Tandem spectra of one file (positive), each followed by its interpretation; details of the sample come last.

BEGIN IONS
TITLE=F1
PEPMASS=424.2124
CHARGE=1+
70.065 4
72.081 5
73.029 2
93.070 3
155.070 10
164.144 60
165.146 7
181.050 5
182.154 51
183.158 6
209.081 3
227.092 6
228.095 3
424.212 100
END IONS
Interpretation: Ion C25H30NO5+, likely [M]+ of C25H30NO5; structure open. tR 2.7 min.
Annotated peaks: 424.212 precursor; 227.092 C11H15O5+; 209.081 C11H13O4+; 182.154 C11H20NO+; 181.050 C9H9O4+; 164.144 C11H18N+; 155.070 C8H11O3+; 93.070 C7H9+; 73.029 C3H5O2+; 72.081 C4H10N+; 70.065 C4H8N+

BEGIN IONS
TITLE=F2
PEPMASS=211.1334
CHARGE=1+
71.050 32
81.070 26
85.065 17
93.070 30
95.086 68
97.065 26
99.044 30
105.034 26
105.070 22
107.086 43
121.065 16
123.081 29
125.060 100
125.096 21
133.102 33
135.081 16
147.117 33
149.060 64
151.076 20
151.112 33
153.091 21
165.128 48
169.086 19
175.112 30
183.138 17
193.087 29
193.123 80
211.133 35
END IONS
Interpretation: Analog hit: 2-(6-hydroxy-6-methyloctyl)-2H-furan-5-one | CCC(C)(O)CCCCCC1C=CC(=O)O1 | [M+H-H2O]+ | delta +1.9793 | +O -CH2. Ion formula C12H19O3+. The scaffold is a hypothesis. tR 2.8 min.
Annotated peaks: 211.133 precursor; 193.123 C12H17O2+ (H2O lost); 175.112 C12H15O+ (2 H2O lost); 169.086 C9H13O3+ (C3H6 lost); 165.128 C11H17O+ (CH2O2 lost); 153.091 C9H13O2+ (C3H6O lost); 151.112 C10H15O+ (C2H4O2 lost); 151.076 C9H11O2+ (C3H8O lost); 147.117 C11H15+ (CH2O2 + H2O lost); 135.081 C9H11O+ (C3H8O2 lost); 133.102 C10H13+ (C2H6O3 lost); 125.096 C8H13O+ (C4H6O2 lost); 125.060 C7H9O2+ (C5H10O lost); 123.081 C8H11O+ (C4H8O2 lost); 121.065 C8H9O+ (C4H10O2 lost); 107.086 C8H11+; 105.070 C8H9+; 99.044 C5H7O2+; 97.065 C6H9O+; 95.086 C7H11+; 93.070 C7H9+; 85.065 C5H9O+; 81.070 C6H9+; 71.050 C4H7O+

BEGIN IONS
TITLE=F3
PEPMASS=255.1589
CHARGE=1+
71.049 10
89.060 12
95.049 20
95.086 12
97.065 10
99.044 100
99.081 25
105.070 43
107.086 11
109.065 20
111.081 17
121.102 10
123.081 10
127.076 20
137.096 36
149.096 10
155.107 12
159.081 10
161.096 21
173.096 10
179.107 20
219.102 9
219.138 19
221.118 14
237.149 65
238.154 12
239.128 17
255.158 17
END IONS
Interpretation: Composition C14H23O4+; not identified further. tR 2.7 min.
Annotated peaks: 255.158 precursor; 239.128 C13H19O4+ (CH4 lost); 237.149 C14H21O3+ (H2O lost); 221.118 C13H17O3+ (CH6O lost); 219.138 C14H19O2+ (2 H2O lost); 179.107 C11H15O2+ (C3H8O2 lost); 173.096 C12H13O+ (C2H10O3 lost); 161.096 C11H13O+ (C3H10O3 lost); 159.081 C11H11O+ (C3H12O3 lost); 155.107 C9H15O2+; 149.096 C10H13O+; 137.096 C9H13O+; 127.076 C7H11O2+; 123.081 C8H11O+; 121.102 C9H13+; 111.081 C7H11O+; 109.065 C7H9O+; 107.086 C8H11+; 105.070 C8H9+; 99.081 C6H11O+; 99.044 C5H7O2+; 97.065 C6H9O+; 95.086 C7H11+; 95.049 C6H7O+; 71.049 C4H7O+

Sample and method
Sample origin: Homo sapiens
Instrument: Q Exactive
Study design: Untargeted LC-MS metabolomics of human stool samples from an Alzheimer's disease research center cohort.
Material: stool
Study: U19 Stanford ADRC Samples
